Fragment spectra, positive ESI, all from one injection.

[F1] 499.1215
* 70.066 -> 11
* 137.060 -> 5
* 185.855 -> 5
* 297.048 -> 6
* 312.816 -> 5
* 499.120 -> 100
No confident match or formula. CE 27.5.

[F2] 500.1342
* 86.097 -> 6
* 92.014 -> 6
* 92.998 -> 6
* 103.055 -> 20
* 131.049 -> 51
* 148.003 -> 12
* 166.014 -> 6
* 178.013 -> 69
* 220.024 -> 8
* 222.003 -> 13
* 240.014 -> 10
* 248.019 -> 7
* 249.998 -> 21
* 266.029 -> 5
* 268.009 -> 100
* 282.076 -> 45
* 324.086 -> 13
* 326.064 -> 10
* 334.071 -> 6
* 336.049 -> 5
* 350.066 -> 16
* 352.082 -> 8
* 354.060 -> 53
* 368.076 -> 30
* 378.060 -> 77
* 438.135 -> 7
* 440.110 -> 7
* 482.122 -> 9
Best ion formula, uncertain: C28H22NO8+. (p = 0.60). CE 27.5.
Assigned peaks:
103.055 C8H7+
131.049 C9H7O+
166.014 C7H4NO4+
220.024 C10H6NO5+
240.014 C9H6NO7+
248.019 C11H6NO6+
268.009 C10H6NO8+
282.076 C16H12NO4+
324.086 C18H14NO5+ (C10H8O3 lost)
334.071 C19H12NO5+ (C9H10O3 lost)
350.066 C19H12NO6+ (C9H10O2 lost)
352.082 C19H14NO6+ (C9H8O2 lost)
354.060 C18H12NO7+ (C10H10O lost)
368.076 C19H14NO7+ (C9H8O lost)
378.060 C20H12NO7+ (C8H10O lost)
438.135 C27H20NO5+ (CH2O3 lost)

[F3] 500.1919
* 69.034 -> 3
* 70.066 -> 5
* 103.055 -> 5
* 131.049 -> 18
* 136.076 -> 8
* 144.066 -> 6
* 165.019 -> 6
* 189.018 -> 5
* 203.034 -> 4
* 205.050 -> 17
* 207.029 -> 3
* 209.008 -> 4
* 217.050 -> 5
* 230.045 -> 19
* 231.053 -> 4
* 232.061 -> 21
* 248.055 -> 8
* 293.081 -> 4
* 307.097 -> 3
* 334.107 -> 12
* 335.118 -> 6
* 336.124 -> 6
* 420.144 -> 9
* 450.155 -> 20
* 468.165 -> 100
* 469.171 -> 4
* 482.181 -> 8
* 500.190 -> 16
Best ion formula, uncertain: C26H30NO9+. (p = 0.63). CE 27.5.
Assigned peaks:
70.066 C4H8N+
103.055 C8H7+
131.049 C9H7O+
136.076 C8H10NO+
144.066 C6H10NO3+
165.019 C8H5O4+
205.050 C11H9O4+
217.050 C12H9O4+
230.045 C12H8NO4+
232.061 C12H10NO4+
248.055 C12H10NO5+
293.081 C18H13O4+
334.107 C20H16NO4+ (C6H14O5 lost)
336.124 C20H18NO4+ (C6H12O5 lost)
420.144 C24H22NO6+ (C2H8O3 lost)
450.155 C25H24NO7+ (CH6O2 lost)
468.165 C25H26NO8+ (CH4O lost)
482.181 C26H28NO8+ (H2O lost)
500.190 C26H30NO9+ (precursor)

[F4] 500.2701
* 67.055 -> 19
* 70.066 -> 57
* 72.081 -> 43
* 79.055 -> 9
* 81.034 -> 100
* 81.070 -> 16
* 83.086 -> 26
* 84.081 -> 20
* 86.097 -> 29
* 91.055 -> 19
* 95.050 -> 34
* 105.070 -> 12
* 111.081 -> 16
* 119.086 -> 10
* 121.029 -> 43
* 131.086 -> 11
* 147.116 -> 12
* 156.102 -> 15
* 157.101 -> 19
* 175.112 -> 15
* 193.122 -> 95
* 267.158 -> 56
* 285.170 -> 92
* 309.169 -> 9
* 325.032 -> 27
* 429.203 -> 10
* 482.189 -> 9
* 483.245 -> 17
Composition C21H42NO12+; not identified further. (p = 0.93). CE 27.5.
Assigned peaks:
67.055 C5H7+
79.055 C6H7+
81.034 C5H5O+
81.070 C6H9+
83.086 C6H11+
91.055 C7H7+
95.050 C6H7O+
105.070 C8H9+
111.081 C7H11O+
119.086 C9H11+
121.029 C7H5O2+
131.086 C10H11+
147.116 C11H15+
156.102 C8H14NO2+
157.101 C12H13+
175.112 C12H15O+
193.122 C12H17O2+
267.158 C15H23O4+
483.245 C21H39O12+ (NH3 lost)

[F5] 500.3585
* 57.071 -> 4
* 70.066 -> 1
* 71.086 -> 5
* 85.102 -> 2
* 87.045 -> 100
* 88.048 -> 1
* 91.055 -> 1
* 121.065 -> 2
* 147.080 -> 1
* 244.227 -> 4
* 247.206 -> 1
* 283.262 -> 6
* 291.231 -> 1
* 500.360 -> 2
C27H50NO7+; most likely C27H46O7 as [M+NH4]+. No structure assigned. (p = 0.96). CE 27.5.
Assigned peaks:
71.086 C5H11+
87.045 C4H7O2+
244.227 C14H30NO2+
500.360 C27H50NO7+ (precursor)
Structure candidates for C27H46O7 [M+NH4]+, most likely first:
CCCCCCCCCc1ccc(OCCOCCOCCOCCOCCOC(C)=O)cc1 48%
something else 52%

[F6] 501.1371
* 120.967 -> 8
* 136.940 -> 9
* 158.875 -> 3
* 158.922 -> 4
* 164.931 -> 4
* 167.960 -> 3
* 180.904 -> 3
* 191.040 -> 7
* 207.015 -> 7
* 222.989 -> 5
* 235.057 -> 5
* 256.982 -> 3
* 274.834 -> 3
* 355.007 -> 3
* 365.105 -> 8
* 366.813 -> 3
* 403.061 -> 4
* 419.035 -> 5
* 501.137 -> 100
No confident match or formula. CE 27.5.

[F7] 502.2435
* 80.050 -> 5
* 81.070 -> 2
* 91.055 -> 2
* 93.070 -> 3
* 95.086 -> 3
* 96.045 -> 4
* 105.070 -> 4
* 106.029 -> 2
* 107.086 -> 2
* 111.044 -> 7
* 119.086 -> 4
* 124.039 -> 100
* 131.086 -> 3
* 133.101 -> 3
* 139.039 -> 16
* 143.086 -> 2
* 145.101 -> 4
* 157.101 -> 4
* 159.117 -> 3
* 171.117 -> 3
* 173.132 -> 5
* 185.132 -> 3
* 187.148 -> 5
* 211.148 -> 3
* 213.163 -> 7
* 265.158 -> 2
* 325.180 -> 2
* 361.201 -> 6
Composition C27H36NO8+; not identified further. (p = 0.90). CE 27.5.
Assigned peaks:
80.050 C5H6N+
105.070 C8H9+
111.044 C6H7O2+
124.039 C6H6NO2+
139.039 C7H7O3+
145.101 C11H13+
173.132 C13H17+
187.148 C14H19+
213.163 C16H21+
361.201 C21H29O5+ (C6H7NO3 lost)

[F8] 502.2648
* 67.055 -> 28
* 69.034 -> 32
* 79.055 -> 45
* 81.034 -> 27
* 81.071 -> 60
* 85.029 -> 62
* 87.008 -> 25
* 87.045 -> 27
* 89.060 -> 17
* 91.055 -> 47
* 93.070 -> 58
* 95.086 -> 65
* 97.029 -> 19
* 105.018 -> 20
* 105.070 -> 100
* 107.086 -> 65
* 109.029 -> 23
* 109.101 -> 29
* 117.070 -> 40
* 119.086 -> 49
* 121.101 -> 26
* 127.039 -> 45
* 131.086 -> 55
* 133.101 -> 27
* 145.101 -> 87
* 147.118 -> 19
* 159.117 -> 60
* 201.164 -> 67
C24H40NO10+; most likely C24H36O10 as [M+NH4]+. No structure assigned. (p = 0.97). CE 27.5.
Assigned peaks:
67.055 C5H7+
69.034 C4H5O+
79.055 C6H7+
81.034 C5H5O+
81.071 C6H9+
85.029 C4H5O2+
87.008 C3H3O3+
87.045 C4H7O2+
89.060 C4H9O2+
91.055 C7H7+
93.070 C7H9+
95.086 C7H11+
97.029 C5H5O2+
105.018 C3H5O4+
105.070 C8H9+
107.086 C8H11+
109.029 C6H5O2+
109.101 C8H13+
117.070 C9H9+
119.086 C9H11+
121.101 C9H13+
127.039 C6H7O3+
131.086 C10H11+
133.101 C10H13+
145.101 C11H13+
147.118 C11H15+
159.117 C12H15+
201.164 C15H21+

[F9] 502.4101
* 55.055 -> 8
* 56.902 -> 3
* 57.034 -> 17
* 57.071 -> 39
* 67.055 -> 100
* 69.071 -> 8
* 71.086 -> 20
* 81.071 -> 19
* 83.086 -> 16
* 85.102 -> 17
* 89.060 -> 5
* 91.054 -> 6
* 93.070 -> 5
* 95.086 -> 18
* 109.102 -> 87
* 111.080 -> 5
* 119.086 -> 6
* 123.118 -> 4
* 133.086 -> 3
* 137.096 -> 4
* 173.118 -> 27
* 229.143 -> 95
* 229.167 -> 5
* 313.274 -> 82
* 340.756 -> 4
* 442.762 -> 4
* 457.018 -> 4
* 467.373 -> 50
Best ion formula, uncertain: C28H56NO6+. CE 27.5.
Assigned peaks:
55.055 C4H7+
57.034 C3H5O+
57.071 C4H9+
67.055 C5H7+
69.071 C5H9+
71.086 C5H11+
81.071 C6H9+
83.086 C6H11+
85.102 C6H13+
91.054 C7H7+
93.070 C7H9+
95.086 C7H11+
109.102 C8H13+
111.080 C7H11O+
119.086 C9H11+
137.096 C9H13O+
173.118 C9H17O3+
229.143 C12H21O4+
313.274 C19H37O3+ (C9H19NO3 lost)
467.373 C28H51O5+ (H2O + NH3 lost)

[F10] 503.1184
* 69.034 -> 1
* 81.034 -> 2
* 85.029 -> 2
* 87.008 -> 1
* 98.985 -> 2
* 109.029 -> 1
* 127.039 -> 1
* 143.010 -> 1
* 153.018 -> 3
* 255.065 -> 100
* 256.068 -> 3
Malonyldaidzin, O=C(O)CC(=O)OCC1OC(Oc2ccc3c(=O)c(-c4ccc(O)cc4)coc3c2)C(O)C(O)C1O or a close isomer (C24H22O12, [M+H]+). Class: Isoflavonoids. (p = 0.98). CE 27.5.
Assigned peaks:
255.065 C15H11O4+

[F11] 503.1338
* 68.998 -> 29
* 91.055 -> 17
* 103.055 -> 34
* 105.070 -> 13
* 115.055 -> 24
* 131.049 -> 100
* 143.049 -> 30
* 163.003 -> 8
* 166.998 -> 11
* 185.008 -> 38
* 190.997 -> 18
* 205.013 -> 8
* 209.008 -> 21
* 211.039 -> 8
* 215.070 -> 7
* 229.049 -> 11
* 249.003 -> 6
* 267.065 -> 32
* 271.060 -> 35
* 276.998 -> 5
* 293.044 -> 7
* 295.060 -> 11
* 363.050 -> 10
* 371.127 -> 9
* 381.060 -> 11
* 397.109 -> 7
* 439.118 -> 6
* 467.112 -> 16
Best ion formula, uncertain: C28H23O9+. (p = 0.81). CE 27.5.
Assigned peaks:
68.998 C3HO2+
91.055 C7H7+
103.055 C8H7+
105.070 C8H9+
115.055 C9H7+
131.049 C9H7O+
143.049 C10H7O+
185.008 C7H5O6+
209.008 C9H5O6+
211.039 C13H7O3+
215.070 C13H11O3+
229.049 C13H9O4+
267.065 C16H11O4+
271.060 C15H11O5+
293.044 C17H9O5+
295.060 C17H11O5+
363.050 C20H11O7+ (C8H12O2 lost)
371.127 C24H19O4+ (C4H4O5 lost)
381.060 C20H13O8+ (C8H10O lost)
397.109 C25H17O5+ (C3H6O4 lost)
439.118 C27H19O6+ (CH2O2 + H2O lost)
467.112 C28H19O7+ (2 H2O lost)

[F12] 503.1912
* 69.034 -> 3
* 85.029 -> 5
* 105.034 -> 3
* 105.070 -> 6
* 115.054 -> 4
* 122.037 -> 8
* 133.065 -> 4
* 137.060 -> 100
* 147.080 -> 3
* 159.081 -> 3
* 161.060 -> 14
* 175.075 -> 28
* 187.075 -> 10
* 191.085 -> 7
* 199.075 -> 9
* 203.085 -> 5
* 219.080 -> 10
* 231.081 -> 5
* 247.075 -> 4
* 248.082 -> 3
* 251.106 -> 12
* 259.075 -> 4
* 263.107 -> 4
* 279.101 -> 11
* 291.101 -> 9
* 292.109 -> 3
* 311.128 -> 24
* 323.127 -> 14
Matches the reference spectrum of Dehydrodiconiferyl alcohol 4-O-beta-D-glucopyranoside. Formula C26H32O11, ion [M+H-H2O]+, structure C1(c2ccc(OC3OC(CO)C(O)C(O)C3O)c(OC)c2)Oc2c(OC)cc(C=CCO)cc2C1CO. No standard was run, so an isomer is possible. (Phenylpropanoids and polyketides > 2-arylbenzofuran flavonoids). CE 27.5.
Assigned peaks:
85.029 C4H5O2+
105.070 C8H9+
133.065 C9H9O+
137.060 C8H9O2+
147.080 C10H11O+
159.081 C11H11O+
161.060 C10H9O2+
175.075 C11H11O2+
187.075 C12H11O2+
191.085 C15H11+
199.075 C13H11O2+
203.085 C16H11+
219.080 C16H11O+
231.081 C17H11O+
247.075 C17H11O2+
251.106 C17H15O2+
259.075 C18H11O2+
263.107 C18H15O2+
279.101 C18H15O3+
291.101 C19H15O3+
311.128 C19H19O4+ (C7H12O6 lost)
323.127 C20H19O4+ (C6H12O6 lost)

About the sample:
Organism listed for the study: Scutellaria barbata
Acquired on: Q Exactive
Title: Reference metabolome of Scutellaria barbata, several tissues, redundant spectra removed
